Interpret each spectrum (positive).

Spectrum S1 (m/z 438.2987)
142.0263 14 C2H9NO4P+
155.0105 23 C3H8O5P+
198.0527 14 C5H13NO5P+
266.2853 277 C18H36N+
267.2892 42
284.2957 74 C18H38NO+
285.2990 13
364.2618 24 C18H39NO4P+ loss of C3H6O2
395.2584 25
420.2900 57 C21H43NO5P+ loss of H2O
438.2990 999 precursor
-> C21H44NO6P, [M+H]+: LPE O-16:1 or an isomer (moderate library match). Double-bond position and branching are not determined. (ether lysophosphatidylethanolamine). tR 7.7 min.

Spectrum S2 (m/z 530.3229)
107.0860 40 C8H11+
121.0993 40
387.2862 45 C25H39O3+
389.3055 999 C25H41O3+
390.3100 158
391.3122 44
528.3068 110
530.3231 279 precursor
-> Fragments are those of a lysophosphatidylethanolamine. Mass fits LPE 22:4, C27H48NO7P, as [M+H]+. tR 7.7 min.

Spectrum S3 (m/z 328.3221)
76.0343 42
81.0687 41 C6H9+
109.1019 58 C8H13+
125.0931 45
136.9304 64
154.9400 42
161.8952 56
163.9826 55
205.0785 47
209.1373 44
210.9754 45
215.1131 42
224.1129 48
228.9771 55
236.1103 83
278.2187 47
280.3036 160
281.3047 59
290.1602 45
292.3039 80
296.2046 44
309.1931 48
310.3112 999 C20H40NO+ loss of H2O
311.3101 192
312.2523 108
313.2854 41
326.6886 55
326.7283 41
-> Ion formula C20H42NO2+; adduct and structure open. (p = 0.91). tR 7.8 min.
Chance of each structure for C20H41NO2 [M+H]+: N,N-Dimethylsphingosine, CCCCCCCCCCCCCC=CC(O)C(CO)N(C)C (10%); something else (90%)

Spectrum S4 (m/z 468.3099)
155.0115 71
173.0244 71
293.3050 55
296.2939 51 C19H38NO+
313.2770 43 C19H37O3+
327.2904 810 C20H39O3+
328.2928 143
407.2544 61 C20H40O6P+ loss of C2H7NO
423.2887 287 C21H44O6P+ loss of CH3NO
424.2944 41
448.3181 133
449.3196 43
450.2975 271 C22H45NO6P+ loss of H2O
451.3033 81
465.3229 177
466.3305 999
468.3095 901 precursor
-> LPE 17:0, C22H46NO7P, [M+H]+; lysophosphatidylethanolamine by its class-specific fragments. tR 7.9 min.

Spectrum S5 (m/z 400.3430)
85.0274 288 C4H5O2+
86.0308 15
101.0951 23 C6H13O+
144.1058 21
149.0597 12 C9H9O2+
166.0902 19
199.0763 54
228.9793 17
230.1017 15
239.2399 18
269.1656 16
279.2908 16
285.2551 13 C21H33+
299.1617 48
341.2718 51 C20H37O4+ loss of C3H9N
355.2134 12
359.3094 14
382.3473 26
383.2939 14
400.3443 999 precursor
-> Ion formula C23H46NO4+; adduct and structure open. Class: Fatty Acyls. (p = 1.00). tR 7.9 min.

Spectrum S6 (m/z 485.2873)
104.1059 66
155.0114 75
173.0222 42
176.9931 49
184.0730 47
313.2766 999 C19H37O3+
314.2768 183
443.2550 189
445.2656 78
449.2659 54 C22H42O7P+ loss of 2 H2O
467.2785 57
482.3602 115
483.3604 85
-> C22H45O9P, [M+H]+: LPG 16:0 or an isomer (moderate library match). Belongs to lysophosphatidylglycerol. tR 7.9 min.

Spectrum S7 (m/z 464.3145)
142.0269 12 C2H9NO4P+
155.0103 20 C3H8O5P+
173.0222 23
198.0537 22
292.3018 215 C20H38N+
293.3037 47
310.3120 78 C20H40NO+
311.3143 14
327.2906 12 C20H39O3+
390.2770 22 C20H41NO4P+ loss of C3H6O2
421.2711 13 C21H42O6P+ loss of C2H5N
446.3023 55 C23H45NO5P+ loss of H2O
447.3097 9
464.3148 999 precursor
-> C23H47NO6P+; most likely C23H46NO6P as [M+H]+. No structure assigned. Class: Glycerophospholipids. (p = 0.97). tR 7.9 min.
Chance of each structure for C23H46NO6P [M+H]+: CCCCCC=CCC=CCCCCCCCCNCCOP(=O)(O)OCC(O)CO (in silico) (14%); something else (86%)

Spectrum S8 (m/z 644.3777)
106.0644 19 C7H8N+
122.0578 18
140.0701 45 C7H10NO2+
152.0724 81 C8H10NO2+
170.0833 66
188.0603 20
188.0927 246 C8H14NO4+
206.1042 95 C8H16NO5+
220.0358 45 C7H11NO5P+
286.0709 34
294.0788 40
324.0875 24
341.3064 370 C21H41O3+
342.3072 154
447.2350 22 C18H40O10P+
542.3333 52 C28H48NO9+
560.3369 223 C28H51NO8P+ loss of CH8O4
561.3365 65 C25H54O11P+ loss of C4H5NO
590.3414 23 C29H53NO9P+ loss of 3 H2O
591.3364 22
600.4122 20
608.3577 151 C29H55NO10P+ loss of 2 H2O
609.3604 71
626.3628 173 C29H57NO11P+ loss of H2O
627.3691 37
641.3693 25
641.4116 37
644.3790 999 precursor
-> C29H59NO12P+; most likely C29H58NO12P as [M+H]+. No structure assigned. Class: Glycerophospholipids. (p = 0.91). tR 8.0 min.
Chance of each structure for C29H58NO12P [M+H]+: CCCCCCCCCCCCCCCCCC(=O)OCC(O)COP(=O)(O)OCCNCC1(O)OCC(O)C(O)C1O (32%); CCCCCCCCCCCCCCCCCC(=O)OC(CO)COP(=O)(O)OCCNCC1(O)OCC(O)C(O)C1O (17%); something else (51%)

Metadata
Source: Mus musculus
MS platform: maXis
Preparation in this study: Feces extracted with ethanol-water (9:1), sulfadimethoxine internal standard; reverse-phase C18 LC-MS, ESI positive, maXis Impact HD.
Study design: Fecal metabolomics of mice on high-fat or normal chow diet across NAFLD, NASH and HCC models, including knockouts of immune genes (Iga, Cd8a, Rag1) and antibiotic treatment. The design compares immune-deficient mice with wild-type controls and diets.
Sample metadata: genotype: Cd8a knockout; time: 11 months; antibiotics: none; health: NASH, HCC, CD8KO; treatment: high-fat diet; method: reverse phase C18, ESI positive, maXis Impact HD; strain: C57Bl/6; material: feces; extract: ethanol-water (9:1)
Study: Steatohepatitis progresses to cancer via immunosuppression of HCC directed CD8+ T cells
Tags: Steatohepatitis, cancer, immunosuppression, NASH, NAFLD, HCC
